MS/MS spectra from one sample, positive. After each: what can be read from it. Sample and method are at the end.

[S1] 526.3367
526.3371;1000(C28H48NO8+ (precursor)) 509.3298;63 508.3264;210(C28H46NO7+ (H2O lost)) 491.3193;49 490.3157;146(C28H44NO6+ (2 H2O lost)) 473.3088;51 472.3052;174(C28H42NO5+ (3 H2O lost)) 454.2946;82(C28H40NO4+ (H8O4 lost)) 350.1800;43(C15H28NO8+ (C13H20 lost)) 250.1283;281(C10H20NO6+) 246.1333;95(C11H20NO5+) 245.1900;67(C17H25O+) 232.1176;64(C10H18NO5+) 228.1230;42(C11H18NO4+) 227.1792;61(C17H23+) 214.1072;49(C10H16NO4+) 206.1019;41(C8H16NO5+) 201.1637;76(C15H21+) 188.0916;55(C8H14NO4+) 181.0858;45(C10H13O3+) 175.1478;44(C13H19+) 173.1323;73(C13H17+) 161.1324;84(C12H17+) 159.1167;69(C12H15+) 147.1168;59(C11H15+) 100.0754;67(C5H10NO+) 83.0489;42(C5H7O+) 82.0649;60(C5H8N+)
ID: Tentative composition C28H48NO8+. (p = 0.85). Observed at 5.1 min.

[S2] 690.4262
690.4244;209(C31H64NO15+ (precursor)) 688.4091;154 466.2800;27 303.1811;32 249.1329;51(C11H21O6+) 239.1487;37 231.1586;55(C12H23O4+) 205.1061;55(C9H17O5+) 187.1321;116(C10H19O3+) 177.1112;152(C8H17O4+) 175.0957;59(C8H15O4+) 161.0811;107(C7H13O4+) 156.1017;363(C8H14NO2+) 151.0956;51(C6H15O4+) 143.1060;130(C8H15O2+) 143.0696;46(C7H11O3+) 133.0857;631 132.1014;87 131.0699;56(C6H11O3+) 117.0541;294(C5H9O3+) 107.0697;39 104.1066;288 103.0385;67(C4H7O3+) 99.0801;113(C6H11O+) 99.0437;1000(C5H7O2+) 89.0594;402(C4H9O2+) 87.0439;97(C4H7O2+) 73.0283;37
ID: The ion is C31H64NO15+. (p = 1.00). Observed at 5.4 min.

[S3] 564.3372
444.2668;237 443.2635;1000(C23H39O8+ (C4H11NO3 lost)) 399.2370;100(C21H35O7+ (C6H15NO4 lost)) 355.2111;163(C19H31O6+) 337.2003;127 335.1845;112 311.1850;187(C17H27O5+) 309.1689;69(C17H25O5+) 293.1744;172(C17H25O4+) 291.1587;121(C17H23O4+) 267.1588;223(C15H23O4+) 265.1431;290(C15H21O4+) 249.1484;223(C15H21O3+) 247.1326;109(C15H19O3+) 223.1326;242(C13H19O3+) 221.1168;83(C13H17O3+) 207.1377;66(C13H19O2+) 205.1221;215(C13H17O2+) 203.1065;67(C13H15O2+) 177.1121;182(C8H17O4+) 175.0966;82(C8H15O4+) 161.0960;156(C11H13O+) 133.0858;528 131.0702;96(C6H11O3+) 127.0752;228(C7H11O2+) 121.0646;88(C8H9O+) 89.0594;353(C4H9O2+) 87.0438;99(C4H7O2+)
ID: Likely formula C27H46O11 ([M+NH4]+, ion C27H50NO11+). (p = 0.92). Observed at 5.4 min.

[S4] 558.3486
541.3182;111(C25H49O12+ (NH3 lost)) 435.2581;54 391.2310;197 347.2051;257 303.1795;461(C15H27O6+) 275.1842;38 259.1532;231(C13H23O5+) 239.1480;84(C10H23O6+) 231.1578;79(C12H23O4+) 221.1384;41(C10H21O5+) 215.1270;231(C11H19O4+) 205.1067;61(C9H17O5+) 195.1212;59 187.1321;86(C10H19O3+) 177.1116;266(C8H17O4+) 161.0803;72(C7H13O4+) 155.1063;39 151.0964;55(C6H15O4+) 143.1062;102(C8H15O2+) 133.0856;1000 131.0702;59(C6H11O3+) 117.0544;121(C5H9O3+) 107.0702;52(C4H11O3+) 99.0802;181(C6H11O+) 99.0436;516(C5H7O2+) 89.0592;514(C4H9O2+) 87.0438;84(C4H7O2+) 81.0694;56(C6H9+)
ID: Likely formula C25H48O12 ([M+NH4]+, ion C25H52NO12+). (p = 0.96). Observed at 5.0 min.

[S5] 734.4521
435.2577;90 391.2315;71(C19H35O8+) 347.2050;83(C17H31O7+) 303.1791;80(C15H27O6+) 283.1744;62(C12H27O7+) 259.1534;81(C13H23O5+) 239.1483;48(C10H23O6+) 221.1380;46(C10H21O5+) 215.1273;130(C11H19O4+) 205.1069;66(C9H17O5+) 187.1328;57(C10H19O3+) 177.1118;308(C8H17O4+) 175.0962;67(C8H15O4+) 161.0806;143(C7H13O4+) 143.1063;71(C8H15O2+) 134.0890;75 133.0857;1000 131.0701;73(C6H11O3+) 117.0543;165(C5H9O3+) 107.0699;57(C4H11O3+) 103.0386;46(C4H7O3+) 100.0471;47 99.0801;154(C6H11O+) 99.0437;771(C5H7O2+) 89.0593;708(C4H9O2+) 87.0437;114(C4H7O2+) 81.0695;38 73.0281;56(C3H5O2+)
ID: Likely formula C33H64O16 ([M+NH4]+, ion C33H68NO16+). (p = 0.96). Observed at 5.3 min.

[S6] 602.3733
435.2575;51 391.2317;146 348.2088;54 347.2056;215 304.1828;49 303.1795;211(C15H27O6+) 259.1532;191(C13H23O5+) 239.1484;100(C10H23O6+) 231.1591;55(C12H23O4+) 221.1380;50(C10H21O5+) 215.1272;190(C11H19O4+) 205.1065;74(C9H17O5+) 195.1224;55(C8H19O5+) 187.1325;65(C10H19O3+) 177.1118;323(C8H17O4+) 161.0806;117(C7H13O4+) 143.1065;96(C8H15O2+) 134.0889;66 133.0857;1000 131.0701;62(C6H11O3+) 117.0543;156(C5H9O3+) 107.0699;68(C4H11O3+) 103.0386;92(C4H7O3+) 99.0801;185(C6H11O+) 99.0437;524(C5H7O2+) 89.0593;617(C4H9O2+) 87.0436;103(C4H7O2+) 73.0281;45(C3H5O2+)
ID: Likely formula C27H52O13 ([M+NH4]+, ion C27H56NO13+). (p = 0.97). Observed at 5.1 min.

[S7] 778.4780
479.2845;58 435.2577;64 391.2325;50(C19H35O8+) 347.2058;46(C17H31O7+) 303.1797;68(C15H27O6+) 283.1747;60(C12H27O7+) 259.1534;70(C13H23O5+) 239.1481;53(C10H23O6+) 221.1378;53(C10H21O5+) 215.1273;141(C11H19O4+) 205.1065;86(C9H17O5+) 187.1324;53(C10H19O3+) 177.1118;349(C8H17O4+) 175.0963;62(C8H15O4+) 161.0805;162(C7H13O4+) 143.1064;80(C8H15O2+) 134.0890;66 133.0857;1000 131.0701;85(C6H11O3+) 117.0543;219(C5H9O3+) 107.0699;73(C4H11O3+) 103.0386;60(C4H7O3+) 100.0470;56 99.0801;151(C6H11O+) 99.0437;915(C5H7O2+) 89.0594;769(C4H9O2+) 87.0437;137(C4H7O2+) 73.0281;70(C3H5O2+)
ID: Likely formula C35H68O17 ([M+NH4]+, ion C35H72NO17+). (p = 0.96). Observed at 5.3 min.
Chance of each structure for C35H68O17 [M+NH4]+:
C#CCOCCOCCOCCOCCOCCOCCOCCOCCOCCOCCOCCOCCOCCOCCOCCOCCO 0.16
none of these 0.84

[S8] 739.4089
739.4075;1000(C33H64NaO16+ (precursor)) 737.3956;12 297.1327;15(C15H21O6+) 254.1479;12 253.1427;57(C14H21O4+) 209.1166;45(C12H17O3+) 191.1061;44(C12H15O2+) 187.1323;10(C10H19O3+) 181.1219;10(C11H17O2+) 177.1120;21(C8H17O4+) 163.1114;18(C11H15O+) 149.0955;10(C10H13O+) 145.1013;27(C11H13+) 143.1063;11(C8H15O2+) 135.0803;9(C9H11O+) 133.0858;112 132.1016;30 131.0697;10(C6H11O3+) 127.0751;9(C7H11O2+) 125.0596;9(C7H9O2+) 121.1006;9(C9H13+) 104.1067;78 103.0386;13(C4H7O3+) 99.0802;25(C6H11O+) 99.0439;14(C5H7O2+) 89.0594;85(C4H9O2+) 87.0438;21(C4H7O2+) 83.0491;9(C5H7O+)
ID: Likely formula C33H64O16 ([M+Na]+, ion C33H64NaO16+). This ion alone may not settle the call. (p = 0.90). Observed at 5.3 min.

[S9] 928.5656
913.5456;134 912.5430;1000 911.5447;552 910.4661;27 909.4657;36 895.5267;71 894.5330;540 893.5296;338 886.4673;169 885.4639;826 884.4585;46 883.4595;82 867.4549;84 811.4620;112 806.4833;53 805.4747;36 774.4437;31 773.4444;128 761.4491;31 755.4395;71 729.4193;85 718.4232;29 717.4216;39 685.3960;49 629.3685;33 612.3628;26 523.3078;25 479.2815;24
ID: Unknown. Observed at 4.8 min.

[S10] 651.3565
651.3553;1000(C29H56NaO14+ (precursor)) 649.3388;22 253.1434;36(C14H21O4+) 235.1314;7(C14H19O3+) 217.1218;7(C14H17O2+) 209.1173;32(C12H17O3+) 191.1064;36(C12H15O2+) 181.1227;13(C11H17O2+) 177.1119;24(C8H17O4+) 167.1060;10(C10H15O2+) 163.1113;15(C11H15O+) 161.0952;8(C11H13O+) 151.0747;7(C9H11O2+) 149.0963;19(C10H13O+) 145.1010;17(C11H13+) 137.0953;7(C9H13O+) 133.1006;9 133.0859;69 123.0792;8(C8H11O+) 121.1010;10(C9H13+) 107.0693;8(C4H11O3+) 104.1068;18 103.0382;9(C4H7O3+) 99.0801;15(C6H11O+) 99.0434;13(C5H7O2+) 89.0594;55(C4H9O2+) 87.0437;16(C4H7O2+) 81.0696;9(C6H9+)
ID: Likely formula C29H56O14 ([M+Na]+, ion C29H56NaO14+). This ion alone may not settle the call. (p = 0.92). Observed at 5.1 min.

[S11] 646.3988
644.3183;386 610.3570;87 608.3388;144 373.1386;475 373.1020;49 347.2072;36 249.1329;51(C11H21O6+) 231.1587;57(C12H23O4+) 231.1245;47 205.1067;61(C9H17O5+) 187.1330;106(C10H19O3+) 177.1117;159(C8H17O4+) 175.0969;51(C8H15O4+) 161.0813;163(C7H13O4+) 143.1068;92(C8H15O2+) 143.0704;34 133.0858;555 132.1015;181 131.0703;67(C6H11O3+) 123.1166;35 123.0797;37 117.0543;292(C5H9O3+) 104.1066;437 103.0390;68(C4H7O3+) 99.0800;118(C6H11O+) 99.0437;1000(C5H7O2+) 89.0593;308(C4H9O2+) 87.0438;80(C4H7O2+)
ID: The ion is C29H60NO14+. (p = 1.00). Observed at 5.3 min.

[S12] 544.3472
544.3533;136(C28H50NO9+ (precursor)) 527.3406;316 526.3370;1000(C28H48NO8+ (H2O lost)) 514.3358;139(C27H48NO8+ (CH2O lost)) 508.3261;171(C28H46NO7+ (2 H2O lost)) 490.3154;153(C28H44NO6+ (3 H2O lost)) 472.3053;178(C28H42NO5+ (H8O4 lost)) 250.1281;588(C10H20NO6+) 246.1335;230(C11H20NO5+) 245.1896;199(C17H25O+) 232.1177;177(C10H18NO5+) 227.1792;179(C17H23+) 201.1637;161(C15H21+) 188.0918;164(C8H14NO4+) 181.0858;148(C10H13O3+) 177.1121;141(C8H17O4+) 173.1323;214(C13H17+) 161.1323;254(C12H17+) 159.1167;210(C12H15+) 147.1167;208(C11H15+) 137.0595;145(C8H9O2+) 133.0858;528 116.0705;154(C5H10NO2+) 100.0754;184(C5H10NO+) 99.0438;662(C5H7O2+) 89.0594;538(C4H9O2+) 83.0489;134(C5H7O+) 82.0649;188(C5H8N+)
ID: Tentative composition C28H50NO9+. This ion alone may not settle the call. (p = 0.80). Observed at 5.1 min.

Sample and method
Organism or sample type: Ostreopsis
MS platform: LTQ Orbitrap Elite
This injection: extract: PPL solid phase extraction at pH 8; method: HCD 25 fragmentation; material: culture supernatant
Title: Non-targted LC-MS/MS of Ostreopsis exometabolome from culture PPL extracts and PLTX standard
